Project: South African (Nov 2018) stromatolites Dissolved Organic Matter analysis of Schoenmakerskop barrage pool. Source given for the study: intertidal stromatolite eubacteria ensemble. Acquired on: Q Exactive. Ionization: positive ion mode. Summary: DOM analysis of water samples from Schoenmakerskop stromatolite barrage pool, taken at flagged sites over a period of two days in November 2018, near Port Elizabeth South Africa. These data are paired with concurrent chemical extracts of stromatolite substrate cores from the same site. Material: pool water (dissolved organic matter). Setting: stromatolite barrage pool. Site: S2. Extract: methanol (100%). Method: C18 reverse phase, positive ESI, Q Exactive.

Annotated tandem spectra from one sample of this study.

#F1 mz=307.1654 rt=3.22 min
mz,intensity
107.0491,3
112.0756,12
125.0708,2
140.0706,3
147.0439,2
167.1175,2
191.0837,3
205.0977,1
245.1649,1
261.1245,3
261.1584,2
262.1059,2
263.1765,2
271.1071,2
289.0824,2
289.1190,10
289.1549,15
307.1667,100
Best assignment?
The ion is C16H23N2O4+.
Peak assignments: 307.1667 = precursor | 289.1549 = C16H21N2O3+ (H2O lost) | 245.1649 = C15H21N2O+ (CH2O3 lost) | 205.0977 = C11H13N2O2+ (C5H10O2 lost) | 167.1175 = C9H15N2O+ (C7H8O3 lost) | 147.0439 = C9H7O2+ (C7H16N2O2 lost) | 140.0706 = C7H10NO2+ (C9H13NO2 lost) | 125.0708 = C6H9N2O+ (C10H14O3 lost) | 112.0756 = C6H10NO+ (C10H13NO3 lost) | 107.0491 = C7H7O+

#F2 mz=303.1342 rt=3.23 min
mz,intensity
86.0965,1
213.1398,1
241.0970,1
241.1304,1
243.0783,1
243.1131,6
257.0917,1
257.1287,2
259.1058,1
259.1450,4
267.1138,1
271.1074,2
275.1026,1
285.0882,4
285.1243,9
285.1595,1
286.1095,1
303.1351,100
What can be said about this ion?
The ion is C16H19N2O4+.
Peak assignments: 303.1351 = precursor | 285.1243 = C16H17N2O3+ (H2O lost) | 275.1026 = C14H15N2O4+ (C2H4 lost) | 271.1074 = C15H15N2O3+ (CH4O lost) | 259.1450 = C15H19N2O2+ (CO2 lost) | 257.1287 = C15H17N2O2+ (CH2O2 lost) | 257.0917 = C14H13N2O3+ (C2H6O lost) | 243.1131 = C14H15N2O2+ (C2H4O2 lost) | 241.0970 = C14H13N2O2+ (C2H6O2 lost) | 86.0965 = C5H12N+

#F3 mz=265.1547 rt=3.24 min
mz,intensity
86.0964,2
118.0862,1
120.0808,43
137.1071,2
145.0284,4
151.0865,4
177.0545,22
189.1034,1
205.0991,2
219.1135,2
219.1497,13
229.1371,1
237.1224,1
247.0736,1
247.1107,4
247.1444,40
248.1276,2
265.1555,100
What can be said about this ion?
Likely formula C14H20N2O3 ([M+H]+, ion C14H21N2O3+). Class: Carboxylic acids and derivatives.
Peak assignments: 265.1555 = precursor | 248.1276 = C14H18NO3+ (NH3 lost) | 247.1444 = C14H19N2O2+ (H2O lost) | 219.1497 = C13H19N2O+ (CH2O2 lost) | 219.1135 = C12H15N2O2+ (C2H6O lost) | 177.0545 = C10H9O3+ (C4H12N2 lost) | 151.0865 = C8H11N2O+ (C6H10O2 lost) | 145.0284 = C9H5O2+ (C5H16N2O lost) | 137.1071 = C8H13N2+ (C6H8O3 lost) | 120.0808 = C8H10N+ (C6H11NO3 lost) | 86.0964 = C5H12N+ (C9H9NO3 lost)
